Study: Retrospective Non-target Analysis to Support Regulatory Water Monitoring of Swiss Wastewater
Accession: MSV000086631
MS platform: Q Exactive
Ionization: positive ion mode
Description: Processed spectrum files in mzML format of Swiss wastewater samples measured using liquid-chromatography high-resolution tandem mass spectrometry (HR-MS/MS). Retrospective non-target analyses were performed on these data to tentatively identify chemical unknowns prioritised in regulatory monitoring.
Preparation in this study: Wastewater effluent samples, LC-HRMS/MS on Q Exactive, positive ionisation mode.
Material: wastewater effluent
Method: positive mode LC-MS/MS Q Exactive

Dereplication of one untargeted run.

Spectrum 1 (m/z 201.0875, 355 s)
strong (>30%): 73.0286 [C3H5O2+ (C5H8N2O2 lost)] 101.0601 [C5H9O2+ (C3H4N2O2 lost)] 114.0554 [C5H8NO2+ (C3H5NO2 lost)]
medium (5-30%): 57.0339 [C3H5O+ (C5H8N2O3 lost)] 83.0605 [C4H7N2+ (C4H6O4 lost)] 84.0445 [C4H6NO+ (C4H7NO3 lost)] 85.0400 [C3H5N2O+ (C5H8O3 lost)] 87.0444 [C4H7O2+ (C4H6N2O2 lost)] 103.0392 [C4H7O3+ (C4H6N2O lost)] 113.0350 [C4H5N2O2+ (C4H8O2 lost)] 117.0550 [C5H9O3+ (C3H4N2O lost)] 128.0348 [C5H6NO3+ (C3H7NO lost)] 137.0965 158.0817 [C7H12NO3+ (HNCO lost)]
weak (<5%): 55.0547 69.0450 70.0291 [C3H4NO+ (C5H9NO3 lost)] 81.0701 86.0604 95.0862 [C7H11+ (CH2N2O4 lost)] 96.0447 97.1017 99.0445 109.0652 109.1016 123.0809 127.0504 137.0606 141.0915 154.0557 156.1029 165.0921 183.0850 183.1018 201.0877 [C8H13N2O4+ (precursor)]
Result: The ion is C8H13N2O4+. Estimated probability 0.99.

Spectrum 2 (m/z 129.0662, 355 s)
strong (>30%): 83.0859 84.9613 87.0555 [C3H7N2O+ (C2H2O lost)] 102.0553 [C4H8NO2+ (HCN lost)] 129.0663 [C5H9N2O2+ (precursor)]
medium (5-30%): 55.0546 [C4H7+ (CH2N2O2 lost)] 58.0655 [C3H8N+ (C2HNO2 lost)] 59.0495 [C3H7O+ (C2H2N2O lost)] 69.0337 [C4H5O+ (CH4N2O lost)] 69.0702 71.0494 [C4H7O+ (CH2N2O lost)] 72.0446 [C3H6NO+ (C2H3NO lost)] 73.0652 [C4H9O+ (CN2O lost)] 83.0493 86.0602 [C4H8NO+ (HNCO lost)] 88.0396 [C3H6NO2+ (C2H3N lost)] 97.0286 101.0601 101.1077 111.0448 111.0808
weak (<5%): 55.0182 [C3H3O+ (C2H6N2O lost)] 83.9602 84.0446 [C4H6NO+ (CH3NO lost)] 85.9591 87.0804 90.8968 93.0705 97.0397 [C4H5N2O+ (CH4O lost)] 101.0422 114.0427
Result: The ion is C5H9N2O2+. Estimated probability 0.99.

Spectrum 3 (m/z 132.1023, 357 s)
strong (>30%): 86.0966 [C5H12N+ (CH2O2 lost)] 100.0760 [C5H10NO+ (CH4O lost)] 132.1023 [C6H14NO2+ (precursor)]
medium (5-30%): 62.0603 [C2H8NO+ (C4H6O lost)] 70.0653 [C4H8N+ (C2H6O2 lost)] 72.0447 [C3H6NO+ (C3H8O lost)] 88.0758 [C4H10NO+ (C2H4O lost)] 90.0553 [C3H8NO2+ (C3H6 lost)] 104.0196 114.0552 114.0918 [C6H12NO+ (H2O lost)] 115.0757 [C6H11O2+ (NH3 lost)]
weak (<5%): 55.9458 58.0653 60.0560 69.0337 69.0701 [C5H9+ (CH5NO2 lost)] 72.0809 84.0809 86.0088 86.0602 [C4H8NO+ (C2H6O lost)] 87.9593 115.0950 117.9459
Result: C6H14NO2+; most likely C6H13NO2 as [M+H]+. No structure assigned. Estimated probability 0.99.
Possible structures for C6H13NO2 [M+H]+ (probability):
Leucine, CC(C)CC(N)C(=O)O: 13%
NAE 4:0, CCCC(=O)NCCO: 5%
N-(2-hydroxyethyl)-2-methylpropanamide, CC(C)C(=O)NCCO: 3%
not listed: 79%

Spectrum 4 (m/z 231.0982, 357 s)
strong (>30%): 70.0291 [C3H4NO+ (C6H11NO4 lost)] 84.0811 [C5H10N+ (C4H5NO5 lost)] 85.0399 [C3H5N2O+ (C6H10O4 lost)] 87.0442 [C4H7O2+ (C5H8N2O3 lost)] 89.0600 [C4H9O2+ (C5H6N2O3 lost)] 113.0350 [C4H5N2O2+ (C5H10O3 lost)] 119.0707 [C5H11O3+ (C4H4N2O2 lost)] 130.0869 [C6H12NO2+ (C3H3NO3 lost)] 141.0009 158.0270
medium (5-30%): 59.0493 [C3H7O+ (C6H8N2O4 lost)] 69.8791 73.0284 [C3H5O2+ (C6H10N2O3 lost)] 83.0608 [C4H7N2+ (C5H8O5 lost)] 83.0857 [C6H11+ (C3H4N2O5 lost)] 84.9596 86.0601 [C4H8NO+ (C5H7NO4 lost)] 99.0557 [C4H7N2O+ (C5H8O4 lost)] 107.0707 [C4H11O3+ (C5H4N2O2 lost)] 114.0552 [C5H8NO2+ (C4H7NO3 lost)] 115.0866 [C5H11N2O+ (C4H4O4 lost)] 123.0919 [C7H11N2+ (C2H4O5 lost)] 125.0358 [C5H5N2O2+ (C4H10O3 lost)] 126.0917 127.0506 [C5H7N2O2+ (C4H8O3 lost)] 127.0871 [C6H11N2O+ (C3H4O4 lost)] 128.9540 136.9795 143.0814 [C6H11N2O2+ (C3H4O3 lost)] 156.1767 172.0967 [C8H14NO3+ (CHNO2 lost)] 174.8821 178.1090 179.0826 213.1244 214.0899
Result: The ion is C9H15N2O5+. Estimated probability 0.97.

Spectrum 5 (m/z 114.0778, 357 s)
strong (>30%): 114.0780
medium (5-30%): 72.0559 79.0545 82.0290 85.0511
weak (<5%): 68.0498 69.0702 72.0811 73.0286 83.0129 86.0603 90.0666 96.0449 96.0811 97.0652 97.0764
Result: C3H8N5+; most likely C3H7N5 as [M+H]+. No structure assigned. Estimated probability 0.98.
Possible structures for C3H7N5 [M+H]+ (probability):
1,4-dihydro-1,3,5-triazine-2,6-diamine, NC1=NCN=C(N)N1: 40%
not listed: 60%

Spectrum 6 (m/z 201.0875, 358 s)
strong (>30%): 73.0286 [C3H5O2+ (C5H8N2O2 lost)] 97.1015 [C7H13+ (CN2O4 lost)] 101.0600 [C5H9O2+ (C3H4N2O2 lost)] 114.0553 [C5H8NO2+ (C3H5NO2 lost)]
medium (5-30%): 55.0547 [C4H7+ (C4H6N2O4 lost)] 57.0339 [C3H5O+ (C5H8N2O3 lost)] 69.0700 [C5H9+ (C3H4N2O4 lost)] 83.0607 [C4H7N2+ (C4H6O4 lost)] 84.0446 [C4H6NO+ (C4H7NO3 lost)] 85.0398 [C3H5N2O+ (C5H8O3 lost)] 87.0443 [C4H7O2+ (C4H6N2O2 lost)] 95.0858 [C7H11+ (CH2N2O4 lost)] 103.0391 [C4H7O3+ (C4H6N2O lost)] 113.0347 [C4H5N2O2+ (C4H8O2 lost)] 114.0917 [C6H12NO+ (C2HNO3 lost)] 123.0805 128.0343 [C5H6NO3+ (C3H7NO lost)] 141.0550 [C7H9O3+ (CH4N2O lost)] 155.1183 156.1022 158.0822 [C7H12NO3+ (HNCO lost)] 165.0919 183.1021
weak (<5%): 68.0496 70.0290 81.0700 [C6H9+ (C2H4N2O4 lost)] 86.0604 99.0443 109.0651 [C7H9O+ (CH4N2O3 lost)] 109.1013 117.0547 [C5H9O3+ (C3H4N2O lost)] 127.0507 155.0706 157.0615 184.0435 201.0885 [C8H13N2O4+ (precursor)]
Result: The ion is C8H13N2O4+. Estimated probability 0.99.

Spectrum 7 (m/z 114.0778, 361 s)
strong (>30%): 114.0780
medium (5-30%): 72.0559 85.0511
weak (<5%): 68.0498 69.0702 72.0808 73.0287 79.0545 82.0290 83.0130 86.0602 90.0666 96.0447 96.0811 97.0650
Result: C3H8N5+; most likely C3H7N5 as [M+H]+. No structure assigned. Estimated probability 0.98.
Possible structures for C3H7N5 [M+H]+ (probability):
1,4-dihydro-1,3,5-triazine-2,6-diamine, NC1=NCN=C(N)N1: 40%
not listed: 60%

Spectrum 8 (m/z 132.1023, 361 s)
strong (>30%): 86.0967 [C5H12N+ (CH2O2 lost)] 100.0760 [C5H10NO+ (CH4O lost)] 132.1023 [C6H14NO2+ (precursor)]
medium (5-30%): 60.0559 62.0605 [C2H8NO+ (C4H6O lost)] 70.0652 [C4H8N+ (C2H6O2 lost)] 72.0445 [C3H6NO+ (C3H8O lost)] 87.9592 88.0759 [C4H10NO+ (C2H4O lost)] 90.0553 [C3H8NO2+ (C3H6 lost)] 104.0193 114.0919 [C6H12NO+ (H2O lost)] 115.0755 [C6H11O2+ (NH3 lost)] 117.9458
weak (<5%): 58.0655 69.0701 71.0493 [C4H7O+ (C2H7NO lost)] 72.0559 86.0090 86.0602 89.0599 [C4H9O2+ (C2H5N lost)] 114.0553 115.0950
Result: C6H14NO2+; most likely C6H13NO2 as [M+H]+. No structure assigned. Estimated probability 0.99.
Possible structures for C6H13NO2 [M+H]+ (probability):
Leucine, CC(C)CC(N)C(=O)O: 13%
NAE 4:0, CCCC(=O)NCCO: 5%
N-(2-hydroxyethyl)-2-methylpropanamide, CC(C)C(=O)NCCO: 3%
not listed: 79%

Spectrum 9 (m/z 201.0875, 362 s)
strong (>30%): 73.0287 [C3H5O2+ (C5H8N2O2 lost)] 114.0554 [C5H8NO2+ (C3H5NO2 lost)]
medium (5-30%): 57.0340 [C3H5O+ (C5H8N2O3 lost)] 83.0606 [C4H7N2+ (C4H6O4 lost)] 85.0398 [C3H5N2O+ (C5H8O3 lost)] 87.0443 [C4H7O2+ (C4H6N2O2 lost)] 97.1014 [C7H13+ (CN2O4 lost)] 101.0600 [C5H9O2+ (C3H4N2O2 lost)] 113.0350 [C4H5N2O2+ (C4H8O2 lost)] 128.0348 [C5H6NO3+ (C3H7NO lost)] 156.1023 158.0816 [C7H12NO3+ (HNCO lost)]
weak (<5%): 55.0547 56.0498 68.0497 70.0290 81.0701 84.0444 95.0858 98.0604 99.0556 103.0394 [C4H7O3+ (C4H6N2O lost)] 109.1014 117.0550 [C5H9O3+ (C3H4N2O lost)] 123.0809 125.0712 127.0508 [C5H7N2O2+ (C3H6O2 lost)] 128.0709 137.0967 141.0550 183.1019 201.0893 [C8H13N2O4+ (precursor)]
Result: The ion is C8H13N2O4+. Estimated probability 0.99.

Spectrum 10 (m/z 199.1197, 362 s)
strong (>30%): 100.0760 [C5H10NO+ (C3H5N3O lost)] 113.0713 [C5H9N2O+ (C3H6N2O lost)] 199.1198 [C8H15N4O2+ (precursor)]
medium (5-30%): 69.0701 [C5H9+ (C3H6N4O2 lost)] 74.0966 [C4H12N+ (C4H3N3O2 lost)] 139.0750 142.0980 [C6H12N3O+ (C2H3NO lost)] 153.0922 171.0886 [C6H11N4O2+ (C2H4 lost)] 182.0934 [C8H12N3O2+ (NH3 lost)]
weak (<5%): 70.0653 71.0604 83.0858 85.0763 93.0703 107.0860 111.0808 111.1172 126.0780 135.0810 151.0867 152.0684 156.0647 181.0860 181.0982
Result: The ion is C8H15N4O2+. Estimated probability 1.00.

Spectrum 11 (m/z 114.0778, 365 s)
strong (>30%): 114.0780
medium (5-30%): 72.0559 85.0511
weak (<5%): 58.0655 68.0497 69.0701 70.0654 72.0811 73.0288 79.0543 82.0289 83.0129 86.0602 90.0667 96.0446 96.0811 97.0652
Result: C3H8N5+; most likely C3H7N5 as [M+H]+. No structure assigned. Estimated probability 0.98.
Possible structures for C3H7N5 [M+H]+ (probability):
1,4-dihydro-1,3,5-triazine-2,6-diamine, NC1=NCN=C(N)N1: 40%
not listed: 60%

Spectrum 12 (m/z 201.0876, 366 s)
strong (>30%): 73.0286 [C3H5O2+ (C5H8N2O2 lost)] 101.0601 [C5H9O2+ (C3H4N2O2 lost)] 114.0553 [C5H8NO2+ (C3H5NO2 lost)]
medium (5-30%): 57.0339 [C3H5O+ (C5H8N2O3 lost)] 70.0289 [C3H4NO+ (C5H9NO3 lost)] 81.0702 [C6H9+ (C2H4N2O4 lost)] 83.0609 [C4H7N2+ (C4H6O4 lost)] 84.0448 [C4H6NO+ (C4H7NO3 lost)] 85.0398 [C3H5N2O+ (C5H8O3 lost)] 86.0603 [C4H8NO+ (C4H5NO3 lost)] 87.0444 [C4H7O2+ (C4H6N2O2 lost)] 95.0857 [C7H11+ (CH2N2O4 lost)] 98.0602 [C5H8NO+ (C3H5NO3 lost)] 100.0762 [C5H10NO+ (C3H3NO3 lost)] 103.0393 [C4H7O3+ (C4H6N2O lost)] 113.0351 [C4H5N2O2+ (C4H8O2 lost)] 127.0507 [C5H7N2O2+ (C3H6O2 lost)] 128.0348 [C5H6NO3+ (C3H7NO lost)] 128.0712 [C6H10NO2+ (C2H3NO2 lost)] 137.0965 142.0866 [C7H12NO2+ (CHNO2 lost)] 158.0814 [C7H12NO3+ (HNCO lost)]
weak (<5%): 68.0496 [C4H6N+ (C4H7NO4 lost)] 99.0449 [C5H7O2+ (C3H6N2O2 lost)] 100.0395 [C4H6NO2+ (C4H7NO2 lost)] 109.1014 111.0441 [C6H7O2+ (C2H6N2O2 lost)] 114.0915 117.0551 123.0811 124.0768 [C7H10NO+ (CH3NO3 lost)] 141.0554 [C7H9O3+ (CH4N2O lost)] 155.0711 156.1024 157.0616 [C6H9N2O3+ (C2H4O lost)] 171.0768
Result: The ion is C8H13N2O4+. Estimated probability 0.99.
